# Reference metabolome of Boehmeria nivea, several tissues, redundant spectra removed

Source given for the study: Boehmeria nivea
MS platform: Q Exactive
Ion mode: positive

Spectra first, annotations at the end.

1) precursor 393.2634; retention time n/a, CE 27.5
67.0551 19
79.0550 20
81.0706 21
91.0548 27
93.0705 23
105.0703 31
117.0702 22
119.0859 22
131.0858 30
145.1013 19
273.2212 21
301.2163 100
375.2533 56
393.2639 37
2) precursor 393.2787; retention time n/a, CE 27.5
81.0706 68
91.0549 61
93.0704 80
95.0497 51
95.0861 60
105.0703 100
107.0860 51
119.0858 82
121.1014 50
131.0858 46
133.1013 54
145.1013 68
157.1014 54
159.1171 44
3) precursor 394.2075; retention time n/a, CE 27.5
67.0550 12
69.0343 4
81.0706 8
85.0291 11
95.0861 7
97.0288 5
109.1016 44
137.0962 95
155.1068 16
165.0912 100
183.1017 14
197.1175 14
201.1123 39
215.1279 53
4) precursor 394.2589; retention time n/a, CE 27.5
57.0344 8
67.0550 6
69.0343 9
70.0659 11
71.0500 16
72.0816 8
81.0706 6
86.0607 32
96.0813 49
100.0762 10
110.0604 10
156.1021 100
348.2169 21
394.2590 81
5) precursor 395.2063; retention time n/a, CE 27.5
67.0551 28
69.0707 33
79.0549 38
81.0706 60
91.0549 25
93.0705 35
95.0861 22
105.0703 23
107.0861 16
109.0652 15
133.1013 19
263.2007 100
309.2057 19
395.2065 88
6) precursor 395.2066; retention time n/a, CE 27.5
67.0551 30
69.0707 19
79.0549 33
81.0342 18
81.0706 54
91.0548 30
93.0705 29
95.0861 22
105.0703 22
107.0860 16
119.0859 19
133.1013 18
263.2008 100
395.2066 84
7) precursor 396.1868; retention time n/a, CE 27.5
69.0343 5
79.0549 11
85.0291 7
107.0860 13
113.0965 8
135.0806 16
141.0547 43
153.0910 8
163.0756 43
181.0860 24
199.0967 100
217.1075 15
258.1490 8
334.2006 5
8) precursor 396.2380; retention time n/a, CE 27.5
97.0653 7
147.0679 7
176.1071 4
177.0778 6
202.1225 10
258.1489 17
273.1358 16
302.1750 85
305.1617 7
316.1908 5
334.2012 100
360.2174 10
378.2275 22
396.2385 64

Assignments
1 (393.2634): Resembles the [M+H-H2O]+ spectrum of alprostadil (CCCCCC(O)C=CC1C(O)CC(=O)C1CCCCCCC(=O)O, m/z 337.2373); the precursor differs by +C3H4O. Ion formula C23H37O5+. The scaffold is a hypothesis.
Annotated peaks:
m/z 67.0551 C5H7+
m/z 79.0550 C6H7+
m/z 81.0706 C6H9+
m/z 91.0548 C7H7+
m/z 93.0705 C7H9+
m/z 105.0703 C8H9+
m/z 117.0702 C9H9+
m/z 119.0859 C9H11+
m/z 131.0858 C10H11+
m/z 145.1013 C11H13+
m/z 273.2212 C19H29O+
m/z 301.2163 C20H29O2+ (loss of C3H8O3)
m/z 375.2533 C23H35O4+ (loss of H2O)
m/z 393.2639 C23H37O5+ precursor
2 (393.2787): The ion is C27H37O2+. Likely class: Prenol lipids.
Annotated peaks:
m/z 81.0706 C6H9+
m/z 91.0549 C7H7+
m/z 93.0704 C7H9+
m/z 95.0497 C6H7O+
m/z 95.0861 C7H11+
m/z 105.0703 C8H9+
m/z 107.0860 C8H11+
m/z 119.0858 C9H11+
m/z 121.1014 C9H13+
m/z 131.0858 C10H11+
m/z 133.1013 C10H13+
m/z 145.1013 C11H13+
m/z 157.1014 C12H13+
m/z 159.1171 C12H15+
3 (394.2075): C17H32NO9+; most likely C17H28O9 as [M+NH4]+. No structure assigned.
Annotated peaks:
m/z 67.0550 C5H7+
m/z 69.0343 C4H5O+
m/z 81.0706 C6H9+
m/z 85.0291 C4H5O2+
m/z 95.0861 C7H11+
m/z 97.0288 C5H5O2+
m/z 109.1016 C8H13+
m/z 137.0962 C9H13O+
m/z 155.1068 C9H15O2+
m/z 165.0912 C10H13O2+
m/z 183.1017 C10H15O3+
m/z 197.1175 C11H17O3+
m/z 201.1123 C10H17O4+
m/z 215.1279 C11H19O4+
4 (394.2589): The ion is C22H36NO5+.
Annotated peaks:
m/z 57.0344 C3H5O+
m/z 67.0550 C5H7+
m/z 69.0343 C4H5O+
m/z 70.0659 C4H8N+
m/z 71.0500 C4H7O+
m/z 72.0816 C4H10N+
m/z 81.0706 C6H9+
m/z 86.0607 C4H8NO+
m/z 96.0813 C6H10N+
m/z 100.0762 C5H10NO+
m/z 110.0604 C6H8NO+
m/z 156.1021 C8H14NO2+
m/z 348.2169 C20H30NO4+ (loss of C2H6O)
m/z 394.2590 C22H36NO5+ precursor
5 (395.2063): Best ion formula, uncertain: C21H31O7+.
Annotated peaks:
m/z 67.0551 C5H7+
m/z 69.0707 C5H9+
m/z 79.0549 C6H7+
m/z 81.0706 C6H9+
m/z 91.0549 C7H7+
m/z 93.0705 C7H9+
m/z 95.0861 C7H11+
m/z 105.0703 C8H9+
m/z 107.0861 C8H11+
m/z 109.0652 C7H9O+
m/z 133.1013 C10H13+
m/z 263.2007 C17H27O2+
m/z 395.2065 C21H31O7+ precursor
6 (395.2066): Best ion formula, uncertain: C21H31O7+.
Annotated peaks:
m/z 67.0551 C5H7+
m/z 69.0707 C5H9+
m/z 79.0549 C6H7+
m/z 81.0342 C5H5O+
m/z 81.0706 C6H9+
m/z 91.0548 C7H7+
m/z 93.0705 C7H9+
m/z 95.0861 C7H11+
m/z 105.0703 C8H9+
m/z 107.0860 C8H11+
m/z 119.0859 C9H11+
m/z 133.1013 C10H13+
m/z 263.2008 C17H27O2+
m/z 395.2066 C21H31O7+ precursor
7 (396.1868): C16H30NO10+; most likely C16H26O10 as [M+NH4]+. No structure assigned.
Annotated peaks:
m/z 69.0343 C4H5O+
m/z 79.0549 C6H7+
m/z 85.0291 C4H5O2+
m/z 107.0860 C8H11+
m/z 113.0965 C7H13O+
m/z 135.0806 C9H11O+
m/z 141.0547 C7H9O3+
m/z 153.0910 C9H13O2+
m/z 163.0756 C10H11O2+
m/z 181.0860 C10H13O3+
m/z 199.0967 C10H15O4+
m/z 217.1075 C10H17O5+
8 (396.2380): The ion is C21H34NO6+.
Annotated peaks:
m/z 97.0653 C6H9O+
m/z 176.1071 C11H14NO+
m/z 202.1225 C13H16NO+
m/z 302.1750 C18H24NO3+ (loss of C3H10O3)
m/z 316.1908 C19H26NO3+ (loss of C2H8O3)
m/z 334.2012 C19H28NO4+ (loss of C2H6O2)
m/z 360.2174 C21H30NO4+ (loss of 2 H2O)
m/z 378.2275 C21H32NO5+ (loss of H2O)
m/z 396.2385 C21H34NO6+ precursor
